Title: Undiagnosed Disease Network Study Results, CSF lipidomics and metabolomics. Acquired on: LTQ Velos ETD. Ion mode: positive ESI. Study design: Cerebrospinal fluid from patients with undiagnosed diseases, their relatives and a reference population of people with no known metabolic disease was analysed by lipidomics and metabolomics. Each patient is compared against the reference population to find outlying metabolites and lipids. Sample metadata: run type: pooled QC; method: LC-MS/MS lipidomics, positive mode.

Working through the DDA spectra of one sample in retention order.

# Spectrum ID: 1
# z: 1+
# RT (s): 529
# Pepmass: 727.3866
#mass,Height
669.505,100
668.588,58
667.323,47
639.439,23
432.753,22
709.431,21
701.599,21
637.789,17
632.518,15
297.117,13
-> Unknown.

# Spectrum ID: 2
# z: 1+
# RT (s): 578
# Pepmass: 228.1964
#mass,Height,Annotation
175.149,100,C13H19+ (loss of 2 H2O + NH3)
193.159,62,C13H21O+ (loss of H2O + NH3)
210.186,57,C13H24NO+ (loss of H2O)
228.197,57,C13H26NO2+ (precursor)
95.086,55,C7H11+
109.101,53,C8H13+
211.170,32,C13H23O2+ (loss of NH3)
97.101,20,C7H13+
133.102,18,C10H13+ (loss of C3H13NO2)
151.149,15,C11H19+ (loss of C2H7NO2)
-> The ion is C13H26NO2+.

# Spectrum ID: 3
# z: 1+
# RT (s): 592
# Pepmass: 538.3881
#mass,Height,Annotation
184.074,100,C5H15NO4P+
104.107,48,C5H14NO+
538.389,31,C27H57NO7P+ (precursor)
520.378,14,C27H55NO6P+ (loss of H2O)
-> Fragments are those of a lysophosphatidylcholine. Mass fits LPC 19:0, C27H56NO7P, as [M+H]+. The spectrum gives chain length, not branching or attachment site.

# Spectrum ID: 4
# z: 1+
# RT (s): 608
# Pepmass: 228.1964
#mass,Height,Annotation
175.149,100,C13H19+ (loss of 2 H2O + NH3)
193.159,63,C13H21O+ (loss of H2O + NH3)
210.186,54,C13H24NO+ (loss of H2O)
228.197,53,C13H26NO2+ (precursor)
109.101,50,C8H13+
95.086,50,C7H11+
211.170,28,C13H23O2+ (loss of NH3)
97.101,19,C7H13+
133.102,17,C10H13+ (loss of C3H13NO2)
151.149,15,C11H19+ (loss of C2H7NO2)
-> The ion is C13H26NO2+.

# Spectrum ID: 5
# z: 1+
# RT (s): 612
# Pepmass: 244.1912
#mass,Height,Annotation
163.149,100,C12H19+ (loss of CH7NO3)
181.159,97,C12H21O+ (loss of CH5NO2)
227.165,38,C13H23O3+ (loss of NH3)
97.101,23,C7H13+
121.102,17,C9H13+
198.186,14,C12H24NO+ (loss of CH2O2)
95.086,10,C7H11+
107.086,9,C8H11+
244.192,9,C13H26NO3+ (precursor)
111.081,7,C7H11O+
-> The ion is C13H26NO3+.

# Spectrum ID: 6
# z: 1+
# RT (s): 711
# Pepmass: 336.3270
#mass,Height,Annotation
319.301,100,C22H39O+ (loss of NH3)
336.328,85,C22H42NO+ (precursor)
301.290,50,C22H37+ (loss of H2O + NH3)
95.086,15,C7H11+
109.102,15,C8H13+
97.101,12,C7H13+
123.117,12,C9H15+
135.117,10,C10H15+
149.133,8,C11H17+
128.108,8,C7H14NO+
-> The ion is C22H42NO+.

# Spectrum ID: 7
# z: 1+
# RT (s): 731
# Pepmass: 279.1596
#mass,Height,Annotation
149.024,100,C8H5O3+
279.157,24,C16H23O4+ (precursor)
109.102,5,C8H13+
123.081,4,C8H11O+
215.145,4,C15H19O+ (loss of CH2O2 + H2O)
-> Likely formula C16H22O4 ([M+H]+, ion C16H23O4+).
Structure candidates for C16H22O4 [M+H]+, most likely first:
0.30 Dibutyl phthalate, CCCCOC(=O)c1ccccc1C(=O)OCCCC
0.17 MEHP, CCCCC(CC)COC(=O)c1ccccc1C(=O)O
0.13 Diisobutyl phthalate, CC(C)COC(=O)c1ccccc1C(=O)OCC(C)C
0.06 Octyl hydrogen phthalate, CCCCCCCCOC(=O)c1ccccc1C(=O)O
0.34 not listed

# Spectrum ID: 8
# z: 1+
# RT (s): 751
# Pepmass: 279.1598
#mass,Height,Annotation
149.024,100,C8H5O3+
279.157,28,C16H23O4+ (precursor)
243.140,5,C16H19O2+ (loss of 2 H2O)
137.097,5,C9H13O+
123.081,4,C8H11O+
221.117,4,C13H17O3+ (loss of C3H6O)
-> Likely formula C16H22O4 ([M+H]+, ion C16H23O4+).
Structure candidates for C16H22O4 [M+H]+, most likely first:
0.30 Dibutyl phthalate, CCCCOC(=O)c1ccccc1C(=O)OCCCC
0.17 MEHP, CCCCC(CC)COC(=O)c1ccccc1C(=O)O
0.13 Diisobutyl phthalate, CC(C)COC(=O)c1ccccc1C(=O)OCC(C)C
0.06 Octyl hydrogen phthalate, CCCCCCCCOC(=O)c1ccccc1C(=O)O
0.34 not listed

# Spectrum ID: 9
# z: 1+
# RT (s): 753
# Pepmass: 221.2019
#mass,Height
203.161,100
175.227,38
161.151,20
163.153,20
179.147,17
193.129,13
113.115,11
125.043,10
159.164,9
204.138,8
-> No annotation.

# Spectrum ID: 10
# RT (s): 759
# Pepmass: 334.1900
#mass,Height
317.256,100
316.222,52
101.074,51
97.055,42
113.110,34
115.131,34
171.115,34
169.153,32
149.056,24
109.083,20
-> No confident match or formula.

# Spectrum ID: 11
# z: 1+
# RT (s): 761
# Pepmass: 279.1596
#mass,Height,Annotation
149.024,100,C8H5O3+
279.157,21,C16H23O4+ (precursor)
-> Likely formula C16H22O4 ([M+H]+, ion C16H23O4+).
Structure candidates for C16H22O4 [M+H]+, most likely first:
0.30 Dibutyl phthalate, CCCCOC(=O)c1ccccc1C(=O)OCCCC
0.12 MEHP, CCCCC(CC)COC(=O)c1ccccc1C(=O)O
0.07 Octyl hydrogen phthalate, CCCCCCCCOC(=O)c1ccccc1C(=O)O
0.07 Diisobutyl phthalate, CC(C)COC(=O)c1ccccc1C(=O)OCC(C)C
0.44 not listed

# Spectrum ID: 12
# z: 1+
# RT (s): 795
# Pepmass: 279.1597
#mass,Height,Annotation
149.024,100,C8H5O3+
279.158,26,C16H23O4+ (precursor)
261.149,6,C16H21O3+ (loss of H2O)
-> Likely formula C16H22O4 ([M+H]+, ion C16H23O4+). Class: Benzene and substituted derivatives.
Structure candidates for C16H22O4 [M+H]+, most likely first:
0.30 Dibutyl phthalate, CCCCOC(=O)c1ccccc1C(=O)OCCCC
0.17 MEHP, CCCCC(CC)COC(=O)c1ccccc1C(=O)O
0.13 Diisobutyl phthalate, CC(C)COC(=O)c1ccccc1C(=O)OCC(C)C
0.06 Octyl hydrogen phthalate, CCCCCCCCOC(=O)c1ccccc1C(=O)O
0.34 not listed

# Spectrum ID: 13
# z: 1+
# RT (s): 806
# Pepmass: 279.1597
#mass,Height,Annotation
149.024,100,C8H5O3+
279.157,28,C16H23O4+ (precursor)
137.097,5,C9H13O+
-> Likely formula C16H22O4 ([M+H]+, ion C16H23O4+).
Structure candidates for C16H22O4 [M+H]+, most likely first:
0.30 Dibutyl phthalate, CCCCOC(=O)c1ccccc1C(=O)OCCCC
0.17 MEHP, CCCCC(CC)COC(=O)c1ccccc1C(=O)O
0.13 Diisobutyl phthalate, CC(C)COC(=O)c1ccccc1C(=O)OCC(C)C
0.06 Octyl hydrogen phthalate, CCCCCCCCOC(=O)c1ccccc1C(=O)O
0.34 not listed

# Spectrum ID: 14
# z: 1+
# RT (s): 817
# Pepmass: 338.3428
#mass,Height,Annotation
338.343,100,C22H44NO+ (precursor)
321.317,37,C22H41O+ (loss of NH3)
303.306,35,C22H39+ (loss of H2O + NH3)
97.101,16,C7H13+
135.117,12,C10H15+
111.117,12,C8H15+
149.133,11,C11H17+
114.092,11,C6H12NO+
128.108,10,C7H14NO+
95.086,10,
-> C22H43NO, seen as [M+H]+: FA 22:1 amide. The chain is known only by its carbons and double bonds.

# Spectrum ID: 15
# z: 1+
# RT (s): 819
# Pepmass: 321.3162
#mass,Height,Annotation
321.317,100,C22H41O+ (precursor)
303.306,21,C22H39+ (loss of H2O)
97.101,10,C7H13+
95.086,8,C7H11+
109.102,8,C8H13+
111.117,7,C8H15+
123.117,5,C9H15+
135.117,5,C10H15+
149.133,5,C11H17+
121.102,4,C9H13+
-> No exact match. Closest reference: Lactobacillic acid, CCCCCCC1CC1CCCCCCCCCC(=O)O ([M+H-H2O]+ 279.2682), shifted by +42.0470 (+C3H6). Ion formula C22H41O+. Possibly an in-source product of 14.

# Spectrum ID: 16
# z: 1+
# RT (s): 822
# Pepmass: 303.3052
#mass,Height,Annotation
303.306,100,C22H39+ (precursor)
135.117,14,C10H15+
149.133,11,C11H17+
121.102,9,C9H13+
163.149,7,C12H19+
95.086,5,C7H11+
177.165,5,C13H21+
109.101,4,C8H13+
107.086,3,C8H11+
191.180,3,C14H23+
-> The ion is C22H39+.

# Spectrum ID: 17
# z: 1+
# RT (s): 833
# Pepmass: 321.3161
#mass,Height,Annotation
321.316,100,C22H41O+ (precursor)
303.305,21,C22H39+ (loss of H2O)
97.101,13,C7H13+
95.086,12,C7H11+
109.101,12,C8H13+
111.117,10,C8H15+
123.117,8,C9H15+
135.117,8,C10H15+
149.133,6,C11H17+
137.133,5,C10H17+
-> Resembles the [M+H-H2O]+ spectrum of Lactobacillic acid (CCCCCCC1CC1CCCCCCCCCC(=O)O, m/z 279.2682); the precursor differs by +C3H6. Ion formula C22H41O+. The formula is firmer than the structure.

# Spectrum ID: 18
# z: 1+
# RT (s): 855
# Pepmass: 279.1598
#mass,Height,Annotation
149.024,100,C8H5O3+
279.157,23,C16H23O4+ (precursor)
137.096,4,C9H13O+
-> Likely formula C16H22O4 ([M+H]+, ion C16H23O4+).
Structure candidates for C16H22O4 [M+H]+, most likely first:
0.30 Dibutyl phthalate, CCCCOC(=O)c1ccccc1C(=O)OCCCC
0.12 MEHP, CCCCC(CC)COC(=O)c1ccccc1C(=O)O
0.07 Octyl hydrogen phthalate, CCCCCCCCOC(=O)c1ccccc1C(=O)O
0.07 Diisobutyl phthalate, CC(C)COC(=O)c1ccccc1C(=O)OCC(C)C
0.44 not listed

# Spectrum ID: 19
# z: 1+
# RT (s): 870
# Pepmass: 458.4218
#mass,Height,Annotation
458.422,100,C27H56NO4+ (precursor)
174.150,96,C9H20NO2+
325.311,51,C21H41O2+
156.139,13,C9H18NO+
440.411,6,C27H54NO3+ (loss of H2O)
-> Likely formula C27H55NO4 ([M+H]+, ion C27H56NO4+).
Structure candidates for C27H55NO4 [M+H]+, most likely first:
0.10 CCCCCCCCCCCCCCCCCC(=O)OC(C)CN(CC(C)O)CC(C)O (in silico)
0.90 not listed

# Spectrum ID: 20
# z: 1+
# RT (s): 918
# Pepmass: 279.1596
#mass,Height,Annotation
149.024,100,C8H5O3+
279.158,28,C16H23O4+ (precursor)
-> Likely formula C16H22O4 ([M+H]+, ion C16H23O4+). Class: Benzene and substituted derivatives.
Structure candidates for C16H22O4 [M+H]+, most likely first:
0.30 Dibutyl phthalate, CCCCOC(=O)c1ccccc1C(=O)OCCCC
0.17 MEHP, CCCCC(CC)COC(=O)c1ccccc1C(=O)O
0.13 Diisobutyl phthalate, CC(C)COC(=O)c1ccccc1C(=O)OCC(C)C
0.06 Octyl hydrogen phthalate, CCCCCCCCOC(=O)c1ccccc1C(=O)O
0.34 not listed

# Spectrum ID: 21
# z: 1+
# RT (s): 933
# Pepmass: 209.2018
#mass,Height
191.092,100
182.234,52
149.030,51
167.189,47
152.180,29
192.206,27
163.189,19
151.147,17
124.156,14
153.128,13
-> Unknown.

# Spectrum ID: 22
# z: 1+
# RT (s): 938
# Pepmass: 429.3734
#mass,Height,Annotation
165.092,100,C10H13O2+
429.374,44,C29H49O2+ (precursor)
163.113,18,C11H15O+
205.123,15,C13H17O2+
191.107,12,C12H15O2+
219.139,12,C14H19O2+
177.092,10,C11H13O2+
149.097,7,C10H13O+
233.155,7,C15H21O2+
175.113,6,C12H15O+
-> The ion is C29H49O2+.

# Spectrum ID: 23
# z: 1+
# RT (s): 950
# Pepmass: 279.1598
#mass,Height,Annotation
149.024,100,C8H5O3+
279.158,22,C16H23O4+ (precursor)
243.138,4,C16H19O2+ (loss of 2 H2O)
-> Likely formula C16H22O4 ([M+H]+, ion C16H23O4+).
Structure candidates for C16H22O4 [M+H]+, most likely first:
0.30 Dibutyl phthalate, CCCCOC(=O)c1ccccc1C(=O)OCCCC
0.17 MEHP, CCCCC(CC)COC(=O)c1ccccc1C(=O)O
0.13 Diisobutyl phthalate, CC(C)COC(=O)c1ccccc1C(=O)OCC(C)C
0.06 Octyl hydrogen phthalate, CCCCCCCCOC(=O)c1ccccc1C(=O)O
0.34 not listed

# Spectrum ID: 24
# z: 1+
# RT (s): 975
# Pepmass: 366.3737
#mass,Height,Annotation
366.375,100,C24H48NO+ (precursor)
349.348,43,C24H45O+ (loss of NH3)
331.338,40,C24H43+ (loss of H2O + NH3)
97.101,24,C7H13+
135.118,18,C10H15+
114.092,17,C6H12NO+
111.117,17,C8H15+
149.133,16,C11H17+
95.086,16,C7H11+
109.102,14,C8H13+
-> Likely formula C24H47NO ([M+H]+, ion C24H48NO+).

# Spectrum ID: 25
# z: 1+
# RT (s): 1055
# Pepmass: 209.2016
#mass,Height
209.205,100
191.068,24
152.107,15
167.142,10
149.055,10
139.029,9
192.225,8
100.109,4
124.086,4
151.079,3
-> Unknown.

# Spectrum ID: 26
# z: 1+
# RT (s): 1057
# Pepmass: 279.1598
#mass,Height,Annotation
149.024,100,C8H5O3+
279.157,19,C16H23O4+ (precursor)
-> Likely formula C16H22O4 ([M+H]+, ion C16H23O4+).
Structure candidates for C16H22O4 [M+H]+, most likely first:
0.20 Dibutyl phthalate, CCCCOC(=O)c1ccccc1C(=O)OCCCC
0.05 Diisobutyl phthalate, CC(C)COC(=O)c1ccccc1C(=O)OCC(C)C
0.75 not listed

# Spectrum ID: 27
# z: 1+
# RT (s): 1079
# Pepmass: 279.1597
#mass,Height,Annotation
149.024,100,C8H5O3+
279.157,12,
-> Likely formula C16H22O4 ([M+H]+, ion C16H23O4+). Class: Benzene and substituted derivatives.
Structure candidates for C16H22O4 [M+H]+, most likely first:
0.21 Dibutyl phthalate, CCCCOC(=O)c1ccccc1C(=O)OCCCC
0.05 Diisobutyl phthalate, CC(C)COC(=O)c1ccccc1C(=O)OCC(C)C
0.04 Octyl hydrogen phthalate, CCCCCCCCOC(=O)c1ccccc1C(=O)O
0.70 not listed

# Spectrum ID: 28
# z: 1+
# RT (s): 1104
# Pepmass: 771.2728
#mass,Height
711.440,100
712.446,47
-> No confident match or formula.

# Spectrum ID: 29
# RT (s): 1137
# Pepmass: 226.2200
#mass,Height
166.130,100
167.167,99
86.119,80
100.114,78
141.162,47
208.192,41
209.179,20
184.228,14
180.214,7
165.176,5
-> Unknown.

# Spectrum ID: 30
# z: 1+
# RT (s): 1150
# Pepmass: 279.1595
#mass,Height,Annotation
149.024,100,C8H5O3+
279.157,17,C16H23O4+ (precursor)
-> Likely formula C16H22O4 ([M+H]+, ion C16H23O4+). Class: Benzene and substituted derivatives.
Structure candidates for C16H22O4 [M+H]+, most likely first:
0.30 Dibutyl phthalate, CCCCOC(=O)c1ccccc1C(=O)OCCCC
0.06 Octyl hydrogen phthalate, CCCCCCCCOC(=O)c1ccccc1C(=O)O
0.05 Diisobutyl phthalate, CC(C)COC(=O)c1ccccc1C(=O)OCC(C)C
0.59 not listed

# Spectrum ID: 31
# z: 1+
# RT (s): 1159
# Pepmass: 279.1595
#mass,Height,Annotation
149.024,100,C8H5O3+
279.158,14,C16H23O4+ (precursor)
-> Likely formula C16H22O4 ([M+H]+, ion C16H23O4+).
Structure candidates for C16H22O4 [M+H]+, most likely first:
0.30 Dibutyl phthalate, CCCCOC(=O)c1ccccc1C(=O)OCCCC
0.06 Diisobutyl phthalate, CC(C)COC(=O)c1ccccc1C(=O)OCC(C)C
0.05 Octyl hydrogen phthalate, CCCCCCCCOC(=O)c1ccccc1C(=O)O
0.59 not listed

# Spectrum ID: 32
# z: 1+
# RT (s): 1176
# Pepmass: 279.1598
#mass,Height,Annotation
149.024,100,C8H5O3+
279.158,14,C16H23O4+ (precursor)
-> Likely formula C16H22O4 ([M+H]+, ion C16H23O4+). Class: Benzene and substituted derivatives.
Structure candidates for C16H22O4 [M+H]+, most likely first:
0.21 Diisobutyl phthalate, CC(C)COC(=O)c1ccccc1C(=O)OCC(C)C
0.06 Octyl hydrogen phthalate, CCCCCCCCOC(=O)c1ccccc1C(=O)O
0.06 Dibutyl phthalate, CCCCOC(=O)c1ccccc1C(=O)OCCCC
0.67 not listed

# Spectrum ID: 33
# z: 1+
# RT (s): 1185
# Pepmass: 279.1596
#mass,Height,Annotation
149.024,100,C8H5O3+
279.157,15,C16H23O4+ (precursor)
-> Likely formula C16H22O4 ([M+H]+, ion C16H23O4+).
Structure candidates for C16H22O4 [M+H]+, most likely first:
0.30 Dibutyl phthalate, CCCCOC(=O)c1ccccc1C(=O)OCCCC
0.05 Diisobutyl phthalate, CC(C)COC(=O)c1ccccc1C(=O)OCC(C)C
0.05 Octyl hydrogen phthalate, CCCCCCCCOC(=O)c1ccccc1C(=O)O
0.60 not listed

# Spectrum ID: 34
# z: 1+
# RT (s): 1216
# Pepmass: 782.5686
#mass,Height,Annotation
146.982,100,C2H5NaO4P+
599.504,89,
577.522,59,
723.497,32,C39H73NaO8P+ (loss of C3H9N)
782.571,13,C42H82NNaO8P+ (precursor)
467.255,7,C23H41NaO6P+
-> Lipid PC 34:1 (C42H82NO8P, [M+Na]+); chains and positions are not fixed.

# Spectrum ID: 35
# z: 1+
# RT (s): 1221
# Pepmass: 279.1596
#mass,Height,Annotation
149.024,100,C8H5O3+
279.158,8,C16H23O4+ (precursor)
-> Likely formula C16H22O4 ([M+H]+, ion C16H23O4+). Class: Benzene and substituted derivatives.
Structure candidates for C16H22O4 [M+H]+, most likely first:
0.21 Dibutyl phthalate, CCCCOC(=O)c1ccccc1C(=O)OCCCC
0.05 Diisobutyl phthalate, CC(C)COC(=O)c1ccccc1C(=O)OCC(C)C
0.04 Octyl hydrogen phthalate, CCCCCCCCOC(=O)c1ccccc1C(=O)O
0.70 not listed

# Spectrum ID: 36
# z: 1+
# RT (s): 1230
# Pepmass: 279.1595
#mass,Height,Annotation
149.024,100,C8H5O3+
279.158,12,C16H23O4+ (precursor)
-> Likely formula C16H22O4 ([M+H]+, ion C16H23O4+).
Structure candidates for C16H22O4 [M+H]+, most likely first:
0.30 Dibutyl phthalate, CCCCOC(=O)c1ccccc1C(=O)OCCCC
0.05 Diisobutyl phthalate, CC(C)COC(=O)c1ccccc1C(=O)OCC(C)C
0.04 Octyl hydrogen phthalate, CCCCCCCCOC(=O)c1ccccc1C(=O)O
0.61 not listed

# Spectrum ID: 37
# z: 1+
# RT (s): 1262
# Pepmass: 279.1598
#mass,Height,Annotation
149.024,100,C8H5O3+
279.158,14,C16H23O4+ (precursor)
-> Likely formula C16H22O4 ([M+H]+, ion C16H23O4+). Class: Benzene and substituted derivatives.
Structure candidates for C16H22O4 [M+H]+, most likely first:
0.30 Dibutyl phthalate, CCCCOC(=O)c1ccccc1C(=O)OCCCC
0.05 Diisobutyl phthalate, CC(C)COC(=O)c1ccccc1C(=O)OCC(C)C
0.04 Octyl hydrogen phthalate, CCCCCCCCOC(=O)c1ccccc1C(=O)O
0.61 not listed

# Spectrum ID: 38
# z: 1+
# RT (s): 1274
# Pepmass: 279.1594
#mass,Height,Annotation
149.024,100,C8H5O3+
279.157,17,C16H23O4+ (precursor)
181.026,14,
-> Likely formula C16H22O4 ([M+H]+, ion C16H23O4+).
Structure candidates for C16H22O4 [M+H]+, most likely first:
0.30 Dibutyl phthalate, CCCCOC(=O)c1ccccc1C(=O)OCCCC
0.05 Diisobutyl phthalate, CC(C)COC(=O)c1ccccc1C(=O)OCC(C)C
0.04 Octyl hydrogen phthalate, CCCCCCCCOC(=O)c1ccccc1C(=O)O
0.61 not listed
